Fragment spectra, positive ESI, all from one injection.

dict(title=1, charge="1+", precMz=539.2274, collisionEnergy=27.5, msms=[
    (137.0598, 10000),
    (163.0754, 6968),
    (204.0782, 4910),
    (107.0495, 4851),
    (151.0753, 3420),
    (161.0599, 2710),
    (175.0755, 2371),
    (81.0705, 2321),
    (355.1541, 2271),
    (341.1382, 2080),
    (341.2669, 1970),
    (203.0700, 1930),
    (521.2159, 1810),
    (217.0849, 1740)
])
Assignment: Composition C30H35O9+; not identified further. Estimated probability 0.99.
Peak formulas, by exact mass: 81.0705: C6H9+; 107.0495: C7H7O+; 137.0598: C8H9O2+; 151.0753: C9H11O2+; 161.0599: C10H9O2+; 163.0754: C10H11O2+; 175.0755: C11H11O2+; 203.0700: C12H11O3+; 204.0782: C12H12O3+•; 341.1382: C20H21O5+; 355.1541: C21H23O5+; 521.2159: C30H33O8+ (H2O lost)

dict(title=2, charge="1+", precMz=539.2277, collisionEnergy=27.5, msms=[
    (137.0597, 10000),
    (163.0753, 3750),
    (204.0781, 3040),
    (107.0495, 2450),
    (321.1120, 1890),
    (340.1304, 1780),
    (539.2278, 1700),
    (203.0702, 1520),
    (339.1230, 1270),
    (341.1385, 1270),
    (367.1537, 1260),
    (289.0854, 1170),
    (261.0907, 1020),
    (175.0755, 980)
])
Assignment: Composition C30H35O9+; not identified further. Estimated probability 0.99.
Peak formulas, by exact mass: 107.0495: C7H7O+; 137.0597: C8H9O2+; 163.0753: C10H11O2+; 175.0755: C11H11O2+; 203.0702: C12H11O3+; 204.0781: C12H12O3+•; 261.0907: C18H13O2+; 289.0854: C19H13O3+; 321.1120: C20H17O4+; 339.1230: C20H19O5+; 340.1304: C20H20O5+•; 341.1385: C20H21O5+; 367.1537: C22H23O5+; 539.2278: precursor

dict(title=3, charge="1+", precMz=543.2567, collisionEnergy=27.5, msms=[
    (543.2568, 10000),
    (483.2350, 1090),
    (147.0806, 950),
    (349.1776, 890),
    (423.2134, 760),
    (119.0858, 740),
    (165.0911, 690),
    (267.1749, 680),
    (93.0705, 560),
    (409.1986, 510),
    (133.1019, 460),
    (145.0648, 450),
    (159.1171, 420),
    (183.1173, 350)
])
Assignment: Likely formula C28H40O9 ([M+Na]+, ion C28H40NaO9+). Estimated probability 0.99.
Peak formulas, by exact mass: 93.0705: C7H9+; 119.0858: C9H11+; 133.1019: C10H13+; 145.0648: C10H9O+; 147.0806: C10H11O+; 159.1171: C12H15+; 165.0911: C10H13O2+; 183.1173: C14H15+; 267.1749: C19H23O+; 349.1776: C21H26NaO3+; 409.1986: C23H30NaO5+; 423.2134: C24H32NaO5+; 483.2350: C26H36NaO7+ (C2H4O2 lost); 543.2568: precursor

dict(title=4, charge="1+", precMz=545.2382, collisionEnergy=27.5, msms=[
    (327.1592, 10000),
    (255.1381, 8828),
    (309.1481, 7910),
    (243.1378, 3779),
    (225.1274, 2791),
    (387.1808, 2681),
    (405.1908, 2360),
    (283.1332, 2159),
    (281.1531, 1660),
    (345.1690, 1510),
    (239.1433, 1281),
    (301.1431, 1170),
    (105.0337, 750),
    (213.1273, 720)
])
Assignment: Composition C29H37O10+; not identified further. Estimated probability 1.00.
Peak formulas, by exact mass: 105.0337: C7H5O+; 213.1273: C15H17O+; 225.1274: C16H17O+; 239.1433: C17H19O+; 243.1378: C16H19O2+; 255.1381: C17H19O2+; 281.1531: C19H21O2+; 283.1332: C18H19O3+; 301.1431: C18H21O4+; 309.1481: C20H21O3+; 327.1592: C20H23O4+; 345.1690: C20H25O5+; 387.1808: C22H27O6+; 405.1908: C22H29O7+

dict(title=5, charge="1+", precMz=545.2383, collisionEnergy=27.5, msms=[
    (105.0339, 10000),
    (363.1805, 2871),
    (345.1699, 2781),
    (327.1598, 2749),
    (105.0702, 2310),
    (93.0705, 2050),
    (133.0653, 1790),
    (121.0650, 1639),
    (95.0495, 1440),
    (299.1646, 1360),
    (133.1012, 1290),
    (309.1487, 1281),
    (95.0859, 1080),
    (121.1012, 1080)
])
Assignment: Likely formula C29H36O10 ([M+H]+, ion C29H37O10+). Estimated probability 0.99.
Peak formulas, by exact mass: 93.0705: C7H9+; 95.0495: C6H7O+; 95.0859: C7H11+; 105.0339: C7H5O+; 105.0702: C8H9+; 121.0650: C8H9O+; 121.1012: C9H13+; 133.0653: C9H9O+; 133.1012: C10H13+; 299.1646: C19H23O3+; 309.1487: C20H21O3+; 327.1598: C20H23O4+; 345.1699: C20H25O5+; 363.1805: C20H27O6+

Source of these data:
Source given for the study: Taxus wallichiana var. chinensis
Acquired on: Q Exactive
Title: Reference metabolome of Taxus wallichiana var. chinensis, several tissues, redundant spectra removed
